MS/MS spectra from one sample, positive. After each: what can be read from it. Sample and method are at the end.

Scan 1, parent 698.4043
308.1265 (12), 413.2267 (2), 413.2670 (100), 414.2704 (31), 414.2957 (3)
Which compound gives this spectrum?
Unassigned. Eluted at 4.7 min.

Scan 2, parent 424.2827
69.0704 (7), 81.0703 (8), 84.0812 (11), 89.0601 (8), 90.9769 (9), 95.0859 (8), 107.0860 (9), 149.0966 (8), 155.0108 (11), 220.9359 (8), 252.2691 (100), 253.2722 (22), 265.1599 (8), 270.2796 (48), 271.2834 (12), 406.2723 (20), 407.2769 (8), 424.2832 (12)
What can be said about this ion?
Tentative composition C20H43NO6P+. Eluted at 5.0 min.
Peaks:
424.2832 precursor
406.2723 C20H41NO5P+ (loss of H2O)
270.2796 C17H36NO+ (loss of C3H7O5P)
252.2691 C17H34N+ (loss of C3H9O6P)
155.0108 C3H8O5P+
149.0966 C10H13O+
107.0860 C8H11+
95.0859 C7H11+
89.0601 C4H9O2+
84.0812 C5H10N+
81.0703 C6H9+
69.0704 C5H9+

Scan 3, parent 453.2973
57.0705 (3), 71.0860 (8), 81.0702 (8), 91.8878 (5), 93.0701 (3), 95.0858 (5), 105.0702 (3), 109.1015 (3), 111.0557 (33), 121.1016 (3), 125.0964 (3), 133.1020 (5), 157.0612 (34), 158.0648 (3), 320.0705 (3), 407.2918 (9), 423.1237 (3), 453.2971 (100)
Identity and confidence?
Ion formula C24H41N2O6+; adduct and structure open. Eluted at 4.2 min.
Peaks:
453.2971 precursor
407.2918 C23H39N2O4+ (loss of CH2O2)
157.0612 C6H9N2O3+
133.1020 C10H13+
125.0964 C8H13O+
121.1016 C9H13+
111.0557 C5H7N2O+
109.1015 C8H13+
105.0702 C8H9+
95.0858 C7H11+
93.0701 C7H9+
81.0702 C6H9+
71.0860 C5H11+
57.0705 C4H9+

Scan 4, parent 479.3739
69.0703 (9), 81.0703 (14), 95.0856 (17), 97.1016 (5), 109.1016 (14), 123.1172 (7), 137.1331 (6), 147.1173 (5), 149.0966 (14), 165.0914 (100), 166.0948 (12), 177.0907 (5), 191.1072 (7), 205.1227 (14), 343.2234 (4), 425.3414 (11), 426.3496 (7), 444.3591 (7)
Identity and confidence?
Likely formula C29H50O5 ([M+H]+, ion C29H51O5+). Eluted at 5.5 min.
Structure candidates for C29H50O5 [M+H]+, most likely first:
Cc1c(C)c2c(c(C)c1O)CCC(C)(CCCC(C)CCCC(C)(O)CCC(O)C(C)(C)O)O2 (30%)
Cc1c(C)c2c(c(C)c1O)CCC(C)(CCCC(CO)CCCC(CO)CCCC(C)CO)O2 (12%)
CCC(O)C(O)CCC(C)(O)CCCC(C)CCCC1(C)CCc2c(C)c(O)c(C)c(C)c2O1 (6%)
something else (52%)
Peaks:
205.1227 C13H17O2+
191.1072 C12H15O2+
177.0907 C11H13O2+
165.0914 C10H13O2+
149.0966 C10H13O+
147.1173 C11H15+
137.1331 C10H17+
123.1172 C9H15+
109.1016 C8H13+
97.1016 C7H13+
95.0856 C7H11+
81.0703 C6H9+
69.0703 C5H9+

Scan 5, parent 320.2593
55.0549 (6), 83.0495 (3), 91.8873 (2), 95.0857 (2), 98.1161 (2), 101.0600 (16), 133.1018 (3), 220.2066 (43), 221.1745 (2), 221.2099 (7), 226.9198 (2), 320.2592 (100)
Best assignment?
Ion formula C20H34NO2+; adduct and structure open. Eluted at 4.1 min.
Peaks:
320.2592 precursor
220.2066 C15H26N+ (loss of C5H8O2)
133.1018 C10H13+ (loss of C10H21NO2)
101.0600 C5H9O2+
95.0857 C7H11+
83.0495 C5H7O+
55.0549 C4H7+

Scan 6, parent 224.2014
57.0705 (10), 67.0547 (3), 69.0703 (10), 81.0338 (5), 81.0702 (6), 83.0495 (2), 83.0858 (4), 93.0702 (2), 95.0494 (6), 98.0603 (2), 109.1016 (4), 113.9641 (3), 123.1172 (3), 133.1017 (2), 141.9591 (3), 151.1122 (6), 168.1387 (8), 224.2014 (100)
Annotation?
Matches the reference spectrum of Pellitorine. Formula C14H25NO, ion [M+H]+, structure N(CC(C)C)C(=O)C=CC=CCCCCC. Eluted at 5.2 min.
Peaks:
224.2014 precursor
168.1387 C10H18NO+ (loss of C4H8)
151.1122 C10H15O+ (*C(=O)C=CC=CCCCCC)
123.1172 C9H15+ (*C=CC=CCCCCC)
109.1016 C8H13+ (loss of C6H13NO)
98.0603 C5H8NO+ (loss of C9H18)
95.0494 C6H7O+ (loss of C8H19N)
93.0702 C7H9+ (loss of C7H17NO)
83.0858 C6H11+ (loss of C8H15NO)
83.0495 C5H7O+ (loss of C9H19N)
81.0702 C6H9+ (loss of C8H17NO)
81.0338 C5H5O+ (loss of C9H21N)
69.0703 C5H9+ (loss of C9H17NO)
67.0547 C5H7+ (loss of C9H19NO)
57.0705 C4H9+ (loss of C10H17NO)

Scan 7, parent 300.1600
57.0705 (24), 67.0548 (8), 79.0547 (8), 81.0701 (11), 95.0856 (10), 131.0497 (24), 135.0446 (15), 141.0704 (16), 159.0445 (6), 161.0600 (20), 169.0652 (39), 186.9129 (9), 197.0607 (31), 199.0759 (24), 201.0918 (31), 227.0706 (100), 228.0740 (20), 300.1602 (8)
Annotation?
Ion formula C18H22NO3+; adduct and structure open. Eluted at 4.8 min.
Peaks:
300.1602 precursor
227.0706 C14H11O3+ (loss of C4H11N)
201.0918 C13H13O2+ (loss of C5H9NO)
199.0759 C13H11O2+ (loss of C5H11NO)
197.0607 C13H9O2+ (loss of C5H13NO)
169.0652 C12H9O+ (loss of C6H13NO2)
161.0600 C10H9O2+ (loss of C8H13NO)
159.0445 C10H7O2+ (loss of C8H15NO)
141.0704 C11H9+ (loss of C7H13NO3)
135.0446 C8H7O2+ (loss of C10H15NO)
131.0497 C9H7O+ (loss of C9H15NO2)
95.0856 C7H11+
81.0701 C6H9+
79.0547 C6H7+
67.0548 C5H7+
57.0705 C4H9+

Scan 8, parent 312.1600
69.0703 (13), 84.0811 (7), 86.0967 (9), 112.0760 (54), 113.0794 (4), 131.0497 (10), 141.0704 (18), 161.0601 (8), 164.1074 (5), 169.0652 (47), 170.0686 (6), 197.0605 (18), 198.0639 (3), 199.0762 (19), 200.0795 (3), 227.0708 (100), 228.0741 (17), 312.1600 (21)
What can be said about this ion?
Ion formula C19H22NO3+; adduct and structure open. Eluted at 5.0 min.
Peaks:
312.1600 precursor
227.0708 C14H11O3+ (loss of C5H11N)
199.0762 C13H11O2+ (loss of C6H11NO)
197.0605 C13H9O2+ (loss of C6H13NO)
169.0652 C12H9O+ (loss of C7H13NO2)
164.1074 C10H14NO+ (loss of C9H8O2)
161.0601 C10H9O2+ (loss of C9H13NO)
141.0704 C11H9+ (loss of C8H13NO3)
131.0497 C9H7O+ (loss of C10H15NO2)
112.0760 C6H10NO+
86.0967 C5H12N+
84.0811 C5H10N+
69.0703 C5H9+

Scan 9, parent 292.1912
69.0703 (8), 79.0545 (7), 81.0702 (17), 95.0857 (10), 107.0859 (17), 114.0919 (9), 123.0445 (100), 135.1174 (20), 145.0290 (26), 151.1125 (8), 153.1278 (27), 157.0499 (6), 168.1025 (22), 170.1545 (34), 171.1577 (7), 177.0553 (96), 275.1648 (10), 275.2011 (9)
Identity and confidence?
Ion formula C17H26NO3+; adduct and structure open. Eluted at 4.4 min.
Peaks:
275.1648 C17H23O3+ (loss of NH3)
177.0553 C10H9O3+ (loss of C7H17N)
170.1545 C10H20NO+ (loss of C7H6O2)
168.1025 C9H14NO2+ (loss of C8H12O)
153.1278 C10H17O+ (loss of C7H9NO2)
151.1125 C10H15O+ (loss of C7H11NO2)
145.0290 C9H5O2+ (loss of C8H21NO)
135.1174 C10H15+ (loss of C7H11NO3)
123.0445 C7H7O2+ (loss of C10H19NO)
114.0919 C6H12NO+ (loss of C11H14O2)
107.0859 C8H11+ (loss of C9H15NO3)
95.0857 C7H11+ (loss of C10H15NO3)
81.0702 C6H9+
79.0545 C6H7+
69.0703 C5H9+

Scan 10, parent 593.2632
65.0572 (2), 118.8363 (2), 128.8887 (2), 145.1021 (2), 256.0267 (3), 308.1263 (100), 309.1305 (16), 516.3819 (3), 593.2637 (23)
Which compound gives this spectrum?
Ion formula C34H38N2NaO6+; adduct and structure open. This ion alone may not settle the call. Eluted at 5.4 min.
Peaks:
593.2637 precursor
308.1263 C17H19NNaO3+

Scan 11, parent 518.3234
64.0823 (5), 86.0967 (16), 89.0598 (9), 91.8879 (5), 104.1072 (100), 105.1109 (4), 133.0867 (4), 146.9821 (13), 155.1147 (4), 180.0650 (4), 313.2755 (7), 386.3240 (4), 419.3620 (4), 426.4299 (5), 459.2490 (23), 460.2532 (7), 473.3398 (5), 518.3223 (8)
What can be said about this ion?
C24H50NO7P, [M+Na]+: LPC 16:0 or an isomer (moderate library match). Eluted at 5.2 min.
Peaks:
518.3223 precursor
459.2490 C21H41NaO7P+ (loss of C3H9N)
313.2755 C19H37O3+
146.9821 C2H5NaO4P+
104.1072 C5H14NO+
86.0967 C5H12N+

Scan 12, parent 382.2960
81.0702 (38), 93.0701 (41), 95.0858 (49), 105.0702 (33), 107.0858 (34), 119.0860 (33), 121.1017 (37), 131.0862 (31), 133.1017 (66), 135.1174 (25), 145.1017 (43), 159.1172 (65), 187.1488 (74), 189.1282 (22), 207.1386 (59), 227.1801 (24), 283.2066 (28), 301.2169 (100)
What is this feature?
Tentative composition C22H40NO4+. Eluted at 4.2 min.
Peaks:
301.2169 C20H29O2+ (loss of C2H11NO2)
283.2066 C20H27O+ (loss of C2H13NO3)
207.1386 C13H19O2+ (loss of C9H21NO2)
189.1282 C13H17O+ (loss of C9H23NO3)
187.1488 C14H19+ (loss of C8H21NO4)
159.1172 C12H15+
145.1017 C11H13+
135.1174 C10H15+
133.1017 C10H13+
131.0862 C10H11+
121.1017 C9H13+
119.0860 C9H11+
107.0858 C8H11+
105.0702 C8H9+
95.0858 C7H11+
93.0701 C7H9+
81.0702 C6H9+

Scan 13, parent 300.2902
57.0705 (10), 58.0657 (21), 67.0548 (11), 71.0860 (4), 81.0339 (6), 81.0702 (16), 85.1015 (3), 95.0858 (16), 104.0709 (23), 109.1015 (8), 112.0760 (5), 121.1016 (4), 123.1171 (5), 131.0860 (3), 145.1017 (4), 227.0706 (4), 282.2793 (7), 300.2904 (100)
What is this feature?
Ion formula C18H38NO2+; adduct and structure open. Eluted at 5.0 min.
Peaks:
300.2904 precursor
282.2793 C18H36NO+ (loss of H2O)
123.1171 C9H15+ (loss of C9H23NO2)
121.1016 C9H13+ (loss of C9H25NO2)
112.0760 C6H10NO+ (loss of C12H28O)
109.1015 C8H13+ (loss of C10H25NO2)
104.0709 C4H10NO2+ (loss of C14H28)
95.0858 C7H11+
85.1015 C6H13+
81.0702 C6H9+
81.0339 C5H5O+
71.0860 C5H11+
67.0548 C5H7+
58.0657 C3H8N+
57.0705 C4H9+

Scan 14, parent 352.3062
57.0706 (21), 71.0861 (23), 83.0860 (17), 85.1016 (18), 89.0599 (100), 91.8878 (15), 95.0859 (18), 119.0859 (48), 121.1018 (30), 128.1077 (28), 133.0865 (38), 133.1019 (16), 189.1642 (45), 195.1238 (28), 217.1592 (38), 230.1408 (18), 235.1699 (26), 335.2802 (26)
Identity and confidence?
Ion formula C18H42NO5+; adduct and structure open. Eluted at 5.4 min.
Peaks:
335.2802 C18H39O5+ (loss of NH3)
195.1238 C8H19O5+ (loss of C10H23N)
189.1642 C14H21+ (loss of C4H21NO5)
133.1019 C10H13+
121.1018 C9H13+
119.0859 C9H11+
95.0859 C7H11+
85.1016 C6H13+
83.0860 C6H11+
71.0861 C5H11+
57.0706 C4H9+

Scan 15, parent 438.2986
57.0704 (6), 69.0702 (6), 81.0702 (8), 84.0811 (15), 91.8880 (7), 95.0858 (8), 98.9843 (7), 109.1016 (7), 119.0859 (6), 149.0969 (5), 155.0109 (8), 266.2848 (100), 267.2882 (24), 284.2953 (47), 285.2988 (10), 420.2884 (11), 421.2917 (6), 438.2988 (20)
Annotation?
Level 3: C21H44NO6P | [M+H]+ | LPE O-16:1 or isomer. The chain is known only by its carbons and double bonds. Eluted at 5.4 min.
Peaks:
438.2988 precursor
420.2884 C21H43NO5P+ (loss of H2O)
284.2953 C18H38NO+ (loss of C3H7O5P)
266.2848 C18H36N+ (loss of C3H9O6P)
155.0109 C3H8O5P+
98.9843 H4O4P+
95.0858 C7H11+
84.0811 C5H10N+
81.0702 C6H9+

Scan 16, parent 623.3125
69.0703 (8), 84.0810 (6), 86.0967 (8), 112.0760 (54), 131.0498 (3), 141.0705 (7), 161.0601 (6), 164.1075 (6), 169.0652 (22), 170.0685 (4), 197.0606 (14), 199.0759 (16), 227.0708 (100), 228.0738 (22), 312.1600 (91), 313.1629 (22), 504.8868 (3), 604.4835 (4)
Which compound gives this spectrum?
Ion formula C38H43N2O6+; adduct and structure open. Likely class: Benzodioxoles. Eluted at 5.0 min.
Peaks:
312.1600 C19H22NO3+
227.0708 C14H11O3+
199.0759 C13H11O2+
197.0606 C13H9O2+
169.0652 C12H9O+
164.1075 C10H14NO+
161.0601 C10H9O2+
141.0705 C11H9+
112.0760 C6H10NO+
86.0967 C5H12N+
84.0810 C5H10N+
69.0703 C5H9+

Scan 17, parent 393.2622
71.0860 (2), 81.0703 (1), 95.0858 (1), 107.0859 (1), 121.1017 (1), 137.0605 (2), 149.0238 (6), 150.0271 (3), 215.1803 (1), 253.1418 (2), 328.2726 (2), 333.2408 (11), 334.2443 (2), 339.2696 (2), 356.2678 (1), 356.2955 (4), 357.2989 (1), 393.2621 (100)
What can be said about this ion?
Likely formula C21H38O5 ([M+Na]+, ion C21H38NaO5+). Eluted at 4.4 min.
Peaks:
393.2621 precursor
333.2408 C19H34NaO3+ (loss of C2H4O2)
253.1418 C12H22NaO4+ (loss of C9H16O)
215.1803 C16H23+ (loss of C5H15NaO5)
137.0605 C8H9O2+
121.1017 C9H13+
107.0859 C8H11+
95.0858 C7H11+
81.0703 C6H9+
71.0860 C5H11+

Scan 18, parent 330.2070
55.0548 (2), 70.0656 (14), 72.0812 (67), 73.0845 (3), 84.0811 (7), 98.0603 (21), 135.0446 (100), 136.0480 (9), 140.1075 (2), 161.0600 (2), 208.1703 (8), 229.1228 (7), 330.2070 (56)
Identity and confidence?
Ion formula C20H28NO3+; adduct and structure open. Likely class: Benzodioxoles. Eluted at 5.3 min.
Peaks:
330.2070 precursor
229.1228 C15H17O2+ (loss of C5H11NO)
208.1703 C13H22NO+ (loss of C7H6O2)
135.0446 C8H7O2+ (loss of C12H21NO)
98.0603 C5H8NO+
84.0811 C5H10N+
72.0812 C4H10N+
70.0656 C4H8N+

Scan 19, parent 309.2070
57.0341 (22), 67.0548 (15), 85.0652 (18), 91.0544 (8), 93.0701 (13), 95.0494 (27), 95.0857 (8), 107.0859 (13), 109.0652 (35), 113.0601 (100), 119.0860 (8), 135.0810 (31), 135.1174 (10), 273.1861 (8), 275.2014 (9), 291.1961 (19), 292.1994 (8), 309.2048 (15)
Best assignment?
Ion formula C18H29O4+; adduct and structure open. Eluted at 4.4 min.
Peaks:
309.2048 precursor
291.1961 C18H27O3+ (loss of H2O)
273.1861 C18H25O2+ (loss of 2 H2O)
135.1174 C10H15+ (loss of C8H14O4)
135.0810 C9H11O+ (loss of C9H18O3)
119.0860 C9H11+ (loss of C9H18O4)
113.0601 C6H9O2+ (loss of C12H20O2)
109.0652 C7H9O+
107.0859 C8H11+
95.0857 C7H11+
95.0494 C6H7O+
93.0701 C7H9+
91.0544 C7H7+
85.0652 C5H9O+
67.0548 C5H7+
57.0341 C3H5O+

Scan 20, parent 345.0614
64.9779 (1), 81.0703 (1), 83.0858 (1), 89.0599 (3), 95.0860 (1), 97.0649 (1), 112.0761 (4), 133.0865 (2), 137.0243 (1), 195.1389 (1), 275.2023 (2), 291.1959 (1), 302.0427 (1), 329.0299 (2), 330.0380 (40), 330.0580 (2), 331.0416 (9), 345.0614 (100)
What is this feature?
Likely formula C17H12O8 ([M+H]+, ion C17H13O8+). Eluted at 4.0 min.
Peaks:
345.0614 precursor
330.0380 C16H10O8+•
329.0299 C16H9O8+ (loss of CH4)

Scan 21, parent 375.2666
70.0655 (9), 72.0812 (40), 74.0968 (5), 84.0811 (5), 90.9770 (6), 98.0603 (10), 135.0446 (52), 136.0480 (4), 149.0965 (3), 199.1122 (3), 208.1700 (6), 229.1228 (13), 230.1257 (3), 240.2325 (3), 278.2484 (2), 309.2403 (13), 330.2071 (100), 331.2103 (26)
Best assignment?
Ion formula C22H35N2O3+; adduct and structure open. Eluted at 5.3 min.
Peaks:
330.2071 C20H28NO3+ (loss of C2H7N)
229.1228 C15H17O2+ (loss of C7H18N2O)
208.1700 C13H22NO+ (loss of C9H13NO2)
135.0446 C8H7O2+
98.0603 C5H8NO+
84.0811 C5H10N+
74.0968 C4H12N+
72.0812 C4H10N+
70.0655 C4H8N+

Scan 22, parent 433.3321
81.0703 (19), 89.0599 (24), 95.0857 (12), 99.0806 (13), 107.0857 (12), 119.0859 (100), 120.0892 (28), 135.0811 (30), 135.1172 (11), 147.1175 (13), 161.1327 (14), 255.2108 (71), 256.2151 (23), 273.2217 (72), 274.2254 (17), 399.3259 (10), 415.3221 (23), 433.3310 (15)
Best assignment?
Ion formula C27H45O4+; adduct and structure open. Eluted at 4.9 min.
Peaks:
433.3310 precursor
415.3221 C27H43O3+ (loss of H2O)
273.2217 C19H29O+ (loss of C8H16O3)
255.2108 C19H27+ (loss of C8H18O4)
161.1327 C12H17+
147.1175 C11H15+
135.1172 C10H15+
135.0811 C9H11O+
119.0859 C9H11+
107.0857 C8H11+
99.0806 C6H11O+
95.0857 C7H11+
81.0703 C6H9+

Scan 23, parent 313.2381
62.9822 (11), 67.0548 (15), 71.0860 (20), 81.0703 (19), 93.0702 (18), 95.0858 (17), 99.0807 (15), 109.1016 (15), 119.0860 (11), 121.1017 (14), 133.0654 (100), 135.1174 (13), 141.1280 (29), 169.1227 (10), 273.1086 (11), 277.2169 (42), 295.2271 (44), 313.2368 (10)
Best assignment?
Ion formula C18H33O4+; adduct and structure open. Eluted at 4.3 min.
Peaks:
313.2368 precursor
295.2271 C18H31O3+ (loss of H2O)
277.2169 C18H29O2+ (loss of 2 H2O)
169.1227 C10H17O2+ (loss of C8H16O2)
141.1280 C9H17O+ (loss of C9H16O3)
135.1174 C10H15+ (loss of C8H18O4)
133.0654 C9H9O+ (loss of C9H24O3)
121.1017 C9H13+ (loss of C9H20O4)
119.0860 C9H11+ (loss of C9H22O4)
109.1016 C8H13+
99.0807 C6H11O+
95.0858 C7H11+
93.0702 C7H9+
81.0703 C6H9+
71.0860 C5H11+
67.0548 C5H7+

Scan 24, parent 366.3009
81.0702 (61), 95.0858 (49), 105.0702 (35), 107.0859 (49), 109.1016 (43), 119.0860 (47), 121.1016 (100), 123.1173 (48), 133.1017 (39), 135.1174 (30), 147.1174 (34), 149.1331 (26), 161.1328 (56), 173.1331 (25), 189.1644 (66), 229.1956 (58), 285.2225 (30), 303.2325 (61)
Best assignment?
Likely formula C22H36O3 ([M+NH4]+, ion C22H40NO3+). Eluted at 5.3 min.
Peaks:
303.2325 C20H31O2+ (loss of C2H9NO)
285.2225 C20H29O+ (loss of C2H11NO2)
189.1644 C14H21+ (loss of C8H19NO3)
173.1331 C13H17+ (loss of C9H23NO3)
161.1328 C12H17+
149.1331 C11H17+
147.1174 C11H15+
135.1174 C10H15+
133.1017 C10H13+
123.1173 C9H15+
121.1016 C9H13+
119.0860 C9H11+
109.1016 C8H13+
107.0859 C8H11+
105.0702 C8H9+
95.0858 C7H11+
81.0702 C6H9+

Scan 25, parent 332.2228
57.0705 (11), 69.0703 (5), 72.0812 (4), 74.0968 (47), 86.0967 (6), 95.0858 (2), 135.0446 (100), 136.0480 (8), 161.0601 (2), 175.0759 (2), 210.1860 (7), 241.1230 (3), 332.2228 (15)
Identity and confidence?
Ion formula C20H30NO3+; adduct and structure open. Eluted at 5.4 min.
Peaks:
332.2228 precursor
210.1860 C13H24NO+ (loss of C7H6O2)
135.0446 C8H7O2+ (loss of C12H23NO)
86.0967 C5H12N+
74.0968 C4H12N+
69.0703 C5H9+
57.0705 C4H9+

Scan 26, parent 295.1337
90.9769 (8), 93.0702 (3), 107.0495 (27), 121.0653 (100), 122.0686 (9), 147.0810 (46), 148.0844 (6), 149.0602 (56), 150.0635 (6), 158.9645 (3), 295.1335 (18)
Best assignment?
Ion formula C19H19O3+; adduct and structure open. Eluted at 4.1 min.
Peaks:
295.1335 precursor
149.0602 C9H9O2+ (loss of C10H10O)
147.0810 C10H11O+ (loss of C9H8O2)
121.0653 C8H9O+ (loss of C11H10O2)
107.0495 C7H7O+ (loss of C12H12O2)

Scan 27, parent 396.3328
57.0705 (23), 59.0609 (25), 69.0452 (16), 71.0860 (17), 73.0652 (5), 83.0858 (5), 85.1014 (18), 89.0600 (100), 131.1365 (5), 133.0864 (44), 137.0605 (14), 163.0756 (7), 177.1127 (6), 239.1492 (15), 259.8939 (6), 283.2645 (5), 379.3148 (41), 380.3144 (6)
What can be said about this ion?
Likely formula C20H42O6 ([M+NH4]+, ion C20H46NO6+). Likely class: Organooxygen compounds. Eluted at 5.4 min.
Structure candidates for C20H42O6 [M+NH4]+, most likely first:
2-[2-[2-[2-(2-decoxyethoxy)ethoxy]ethoxy]ethoxy]ethanol, CCCCCCCCCCOCCOCCOCCOCCOCCO (45%)
CCCCCCC(C)CCOCCOCCOCCOCCOCCO (7%)
CCC(C)CCCCCCOCCOCCOCCOCCOCCO (6%)
CC(C)CCCC(C)CCOCCOCCOCCOCCOCCO (5%)
CC(C)CCCCCCCOCCOCCOCCOCCOCCO (3%)
something else (34%)
Peaks:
283.2645 C18H35O2+ (loss of C2H11NO4)
239.1492 C10H23O6+ (loss of C10H23N)
177.1127 C8H17O4+
137.0605 C8H9O2+
133.0864 C6H13O3+
89.0600 C4H9O2+
85.1014 C6H13+
83.0858 C6H11+
73.0652 C4H9O+
71.0860 C5H11+
57.0705 C4H9+

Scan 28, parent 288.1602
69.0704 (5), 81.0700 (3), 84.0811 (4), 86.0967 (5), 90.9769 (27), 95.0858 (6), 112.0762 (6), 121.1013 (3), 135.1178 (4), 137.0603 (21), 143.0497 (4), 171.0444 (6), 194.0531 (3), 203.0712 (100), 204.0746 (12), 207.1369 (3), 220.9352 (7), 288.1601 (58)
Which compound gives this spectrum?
Ion formula C17H22NO3+; adduct and structure open. Likely class: Phenols. Eluted at 4.0 min.
Peaks:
288.1601 precursor
203.0712 C12H11O3+ (loss of C5H11N)
171.0444 C11H7O2+ (loss of C6H15NO)
143.0497 C10H7O+ (loss of C7H15NO2)
137.0603 C8H9O2+ (loss of C9H13NO)
112.0762 C6H10NO+ (loss of C11H12O2)
95.0858 C7H11+ (loss of C10H11NO3)
86.0967 C5H12N+
69.0704 C5H9+

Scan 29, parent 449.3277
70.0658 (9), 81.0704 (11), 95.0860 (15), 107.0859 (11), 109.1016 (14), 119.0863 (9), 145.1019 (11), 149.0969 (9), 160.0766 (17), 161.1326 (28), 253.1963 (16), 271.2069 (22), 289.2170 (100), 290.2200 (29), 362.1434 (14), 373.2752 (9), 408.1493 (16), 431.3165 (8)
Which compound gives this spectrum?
Ion formula C27H45O5+; adduct and structure open. Eluted at 4.5 min.
Peaks:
431.3165 C27H43O4+ (loss of H2O)
373.2752 C24H37O3+ (loss of C3H8O2)
289.2170 C19H29O2+ (loss of C8H16O3)
271.2069 C19H27O+ (loss of C8H18O4)
161.1326 C12H17+
149.0969 C10H13O+
145.1019 C11H13+
119.0863 C9H11+
109.1016 C8H13+
107.0859 C8H11+
95.0860 C7H11+
81.0704 C6H9+

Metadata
Organism: Homo sapiens
Acquired on: Q Exactive
Method: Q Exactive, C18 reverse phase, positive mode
Extract: methanol-water (1:1)
Treatment: vegan diet
Material form: aqueous
Material: feces
Project: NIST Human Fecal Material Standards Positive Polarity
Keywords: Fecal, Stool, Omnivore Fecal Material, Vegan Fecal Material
